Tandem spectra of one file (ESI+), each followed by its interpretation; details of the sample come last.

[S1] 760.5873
{"peaks": [[125.143, 6], [154.136, 6], [184.075, 100, "C12H10NO+"], [185.079, 11], [313.273, 6, "C19H37O3+"], [339.291, 9], [531.365, 6], [577.526, 18, "C34H74O4P+ loss of C8H9NO4"], [578.521, 13, "C33H73NO4P+ loss of C9H10O4"], [760.587, 6, "C42H83NO8P+ precursor"]]}
[M+H]+ of PC 34:1, C42H82NO8P (rule-based lipid annotation). Elutes at 15.0 min.

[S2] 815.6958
{"peaks": [[111.116, 16, "C8H15+"], [184.073, 100, "C5H15NO4P+"], [207.999, 27, "C5H7NO6P+"], [341.301, 16, "C21H41O3+"], [629.547, 34], [630.549, 21], [631.564, 49], [632.569, 18], [633.577, 57], [634.581, 29]]}
[M+H]+ of SM 42:1;O2, C47H95N2O6P (rule-based lipid annotation). Elutes at 7.4 min.

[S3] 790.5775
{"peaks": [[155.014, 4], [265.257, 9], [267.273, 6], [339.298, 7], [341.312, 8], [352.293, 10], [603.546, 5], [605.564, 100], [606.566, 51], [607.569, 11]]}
Unassigned. Elutes at 6.6 min.

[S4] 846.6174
{"peaks": [[149.135, 14], [184.074, 100], [185.071, 13], [225.098, 14, "C8H17O7+"], [352.286, 14, "C21H38NO3+"], [605.546, 17, "C39H73O4+"], [659.597, 66, "C43H79O4+ loss of C3H10NO6P"], [660.592, 17, "C42H78NO4+ loss of C4H11O6P"], [661.607, 58], [662.614, 15, "C39H85NO4P+ loss of C7H4O6"]]}
Lipid: PS 40:1 (C46H88NO10P, [M+H]+). Elutes at 19.5 min.

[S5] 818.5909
{"peaks": [[147.115, 14], [177.157, 21], [184.072, 100], [267.296, 15], [283.009, 14], [352.275, 18], [631.561, 27], [632.565, 18], [633.582, 73, "C41H77O4+ loss of C3H8NO6P"], [634.581, 53]]}
PS 38:1, C44H84NO10P, [M+H]+; phosphatidylserine by its class-specific fragments. Elutes at 11.6 min.

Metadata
Mass spectrometer: maXis
Sample: method: aqueous extract, maXis; run type: blank
Dataset: Human dataset
